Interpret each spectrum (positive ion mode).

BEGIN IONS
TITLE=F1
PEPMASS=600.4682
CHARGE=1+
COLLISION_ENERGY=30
88.112 26
89.060 92 C4H9O2+
133.085 100 C6H13O3+
177.114 22 C11H15NO+•
538.696 24
561.377 23
END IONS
Composition C30H66NO10+; not identified further. Likely class: Organooxygen compounds. (p = 0.90). Eluted at 1049 s.

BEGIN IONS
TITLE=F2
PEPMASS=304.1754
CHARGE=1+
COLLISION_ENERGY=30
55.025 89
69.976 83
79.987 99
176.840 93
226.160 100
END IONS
Unassigned. Eluted at 1049 s.

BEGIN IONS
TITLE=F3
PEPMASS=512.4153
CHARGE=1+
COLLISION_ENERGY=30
59.060 34
88.112 42
89.060 82 C4H9O2+
133.086 100 C6H13O3+
177.112 29 C8H17O4+
179.951 20
185.213 20
256.263 33 C16H34NO+
325.274 21
327.201 36 C14H31O8+
END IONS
Composition C26H58NO8+; not identified further. Likely class: Organooxygen compounds. (p = 0.99). Eluted at 1049 s.

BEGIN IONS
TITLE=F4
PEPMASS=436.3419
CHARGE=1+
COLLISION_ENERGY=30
57.070 9 C4H9+
59.060 5
71.085 15 C5H11+
74.096 6
149.023 100 C8H5O3+
167.034 22 C8H7O4+
END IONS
C26H46NO4+; most likely C26H42O4 as [M+NH4]+. No structure assigned. (p = 0.97). Eluted at 1049 s.

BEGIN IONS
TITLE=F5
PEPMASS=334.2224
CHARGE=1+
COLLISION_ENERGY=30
97.065 100 C6H9O+
101.059 39 C5H9O2+
113.059 92 C6H9O2+
117.119 41
131.070 45 C6H11O3+
191.799 46
324.833 42
END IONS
Composition C16H32NO6+; not identified further. (p = 0.95). Eluted at 1049 s.

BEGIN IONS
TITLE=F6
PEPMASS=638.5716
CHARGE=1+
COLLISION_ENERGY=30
69.070 10 C5H9+
83.086 9 C6H11+
88.112 9
95.085 7 C7H11+
97.101 10 C7H13+
102.128 10
104.966 7
109.101 12 C8H13+
121.101 11 C9H13+
154.804 7
202.846 8
250.253 17 C17H32N+
325.274 84
353.304 100 C22H41O3+
377.237 7
383.031 7
603.529 34
END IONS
C39H76NO5+; most likely C39H72O5 as [M+NH4]+. No structure assigned. Likely class: Glycerolipids. (p = 0.98). Eluted at 1049 s.

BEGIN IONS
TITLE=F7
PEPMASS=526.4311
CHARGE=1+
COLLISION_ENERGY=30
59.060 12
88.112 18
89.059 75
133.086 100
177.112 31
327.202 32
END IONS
C27H60NO8+; most likely C27H56O8 as [M+NH4]+. No structure assigned. Likely class: Organooxygen compounds. (p = 0.97). Eluted at 1050 s.
Chance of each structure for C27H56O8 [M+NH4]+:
0.19 CCCCCCCCCCCCCOCCOCCOCCOCCOCCOCCOCCO
0.10 CCCCCCCCCCCC(C)OCCOCCOCCOCCOCCOCCOCCO (in silico)
0.71 not listed

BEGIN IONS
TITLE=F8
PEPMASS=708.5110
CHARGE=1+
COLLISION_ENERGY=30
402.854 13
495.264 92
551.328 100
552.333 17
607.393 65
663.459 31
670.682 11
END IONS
Unknown. Eluted at 1050 s.

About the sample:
Organism: Caenorhabditis elegans
Mass spectrometer: Thermo Orbitrap ID-X Tribrid
Sample: method: positive mode lipidomics, C18; material: whole worms (day 1 adults); time: day 1 adult; medium: NGM plates with OP50, 51 mM NaCl; genotype: osm-8(dr170) mutant; chromatography: Reversed phase; Thermo Accucore Vanquish C18+ UHPLC (100 x 2.1mm, 1.5um)
Dataset: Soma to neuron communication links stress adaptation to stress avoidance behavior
